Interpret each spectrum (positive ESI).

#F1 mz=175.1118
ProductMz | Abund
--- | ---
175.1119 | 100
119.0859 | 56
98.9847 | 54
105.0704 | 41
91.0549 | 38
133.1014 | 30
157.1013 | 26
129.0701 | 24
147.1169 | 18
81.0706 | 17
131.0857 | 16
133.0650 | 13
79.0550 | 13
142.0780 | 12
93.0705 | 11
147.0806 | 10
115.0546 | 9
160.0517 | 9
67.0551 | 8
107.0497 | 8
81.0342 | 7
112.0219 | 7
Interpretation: Assigned ions: 119.0859 C9H11+, 105.0704 C8H9+. Composition C12H15O+; not identified further. Estimated probability 1.00. Collision energy 27.5.

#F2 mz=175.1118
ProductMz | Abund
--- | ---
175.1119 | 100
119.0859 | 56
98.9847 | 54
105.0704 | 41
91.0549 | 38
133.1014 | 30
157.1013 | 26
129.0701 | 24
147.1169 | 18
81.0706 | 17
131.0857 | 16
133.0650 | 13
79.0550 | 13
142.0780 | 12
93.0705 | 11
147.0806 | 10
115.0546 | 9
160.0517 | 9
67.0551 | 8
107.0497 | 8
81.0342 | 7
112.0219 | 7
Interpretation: Main product ions: 133.1014 C10H13+, 119.0859 C9H11+, 105.0704 C8H9+, 91.0549 C7H7+. Composition C12H15O+; not identified further. Estimated probability 1.00. Collision energy 27.5.

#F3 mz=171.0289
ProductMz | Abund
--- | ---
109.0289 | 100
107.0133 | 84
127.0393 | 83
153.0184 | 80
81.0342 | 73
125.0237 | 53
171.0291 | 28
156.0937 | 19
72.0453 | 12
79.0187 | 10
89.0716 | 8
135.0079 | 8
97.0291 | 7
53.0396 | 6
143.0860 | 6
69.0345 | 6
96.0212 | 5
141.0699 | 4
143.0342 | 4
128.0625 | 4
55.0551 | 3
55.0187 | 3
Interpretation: Neutral losses: H2O (water) to 153.0184, CO2 (carbon dioxide) to 127.0393. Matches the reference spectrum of Gallic acid. Formula C7H6O5, ion [M+H]+, structure O=C(O)c1cc(O)c(O)c(O)c1. Collision energy 27.5.

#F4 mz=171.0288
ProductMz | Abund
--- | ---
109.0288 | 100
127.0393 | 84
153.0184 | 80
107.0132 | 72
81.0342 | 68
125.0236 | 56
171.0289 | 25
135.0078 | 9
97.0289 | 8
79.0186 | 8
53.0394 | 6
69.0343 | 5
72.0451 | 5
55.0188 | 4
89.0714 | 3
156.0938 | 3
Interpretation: The precursor loses H2O (water) to 153.0184, CO2 (carbon dioxide) to 127.0393. C7H6O5, seen as [M+H]+. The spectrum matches Gallic acid, O=C(O)c1cc(O)c(O)c(O)c1 (MSI level 2). Collision energy 27.5.

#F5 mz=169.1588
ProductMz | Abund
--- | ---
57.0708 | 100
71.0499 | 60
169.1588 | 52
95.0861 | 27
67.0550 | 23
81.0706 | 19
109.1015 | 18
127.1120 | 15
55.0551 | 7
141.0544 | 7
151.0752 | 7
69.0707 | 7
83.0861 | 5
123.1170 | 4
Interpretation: Composition C11H21O+; not identified further. Estimated probability 1.00. Collision energy 27.5.

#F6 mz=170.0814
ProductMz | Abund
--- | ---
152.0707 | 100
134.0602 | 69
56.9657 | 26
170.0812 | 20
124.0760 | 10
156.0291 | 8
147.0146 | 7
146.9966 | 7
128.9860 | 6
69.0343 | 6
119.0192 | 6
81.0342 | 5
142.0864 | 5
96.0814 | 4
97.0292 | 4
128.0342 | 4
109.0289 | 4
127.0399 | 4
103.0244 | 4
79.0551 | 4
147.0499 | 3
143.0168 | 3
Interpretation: Main product ions: 152.0707 C8H10NO2+, 134.0602 C8H8NO+. Likely formula C8H11NO3 ([M+H]+, ion C8H12NO3+). Estimated probability 0.98. Collision energy 27.5.
Possible structures for C8H11NO3 [M+H]+ (probability): 25% pyridoxine, Cc1ncc(CO)c(CO)c1O; 5% 2,5-bis(hydroxymethyl)-4-methylpyridin-3-ol, Cc1c(CO)cnc(CO)c1O; 4% Melanoxadin, CC(O)C(O)C=Cc1cocn1; 66% other

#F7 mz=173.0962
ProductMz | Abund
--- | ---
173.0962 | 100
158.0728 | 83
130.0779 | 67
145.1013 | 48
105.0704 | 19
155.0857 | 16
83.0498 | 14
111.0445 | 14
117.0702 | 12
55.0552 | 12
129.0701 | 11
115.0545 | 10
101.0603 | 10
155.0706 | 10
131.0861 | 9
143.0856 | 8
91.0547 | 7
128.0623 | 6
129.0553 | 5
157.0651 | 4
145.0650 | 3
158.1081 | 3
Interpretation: Assigned ions: 155.0857 C12H11+, 145.1013 C11H13+, 117.0702 C9H9+, 105.0704 C8H9+, 83.0498 C5H7O+, 55.0552 C4H7+. Composition C12H13O+; not identified further. Estimated probability 1.00. Collision energy 27.5.

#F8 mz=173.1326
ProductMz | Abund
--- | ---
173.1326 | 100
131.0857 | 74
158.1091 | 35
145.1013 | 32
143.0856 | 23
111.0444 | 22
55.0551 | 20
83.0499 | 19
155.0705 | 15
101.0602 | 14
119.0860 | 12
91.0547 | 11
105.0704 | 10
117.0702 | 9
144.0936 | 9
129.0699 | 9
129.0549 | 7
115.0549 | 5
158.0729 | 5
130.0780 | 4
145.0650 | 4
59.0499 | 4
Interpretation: Fragment formulas: 145.1013 C11H13+, 143.0856 C11H11+, 131.0857 C10H11+, 55.0551 C4H7+. Composition C13H17+; not identified further. Estimated probability 1.00. Collision energy 27.5.

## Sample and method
Organism listed for the study: Syzygium hancei
Mass spectrometer: Q Exactive
Dataset: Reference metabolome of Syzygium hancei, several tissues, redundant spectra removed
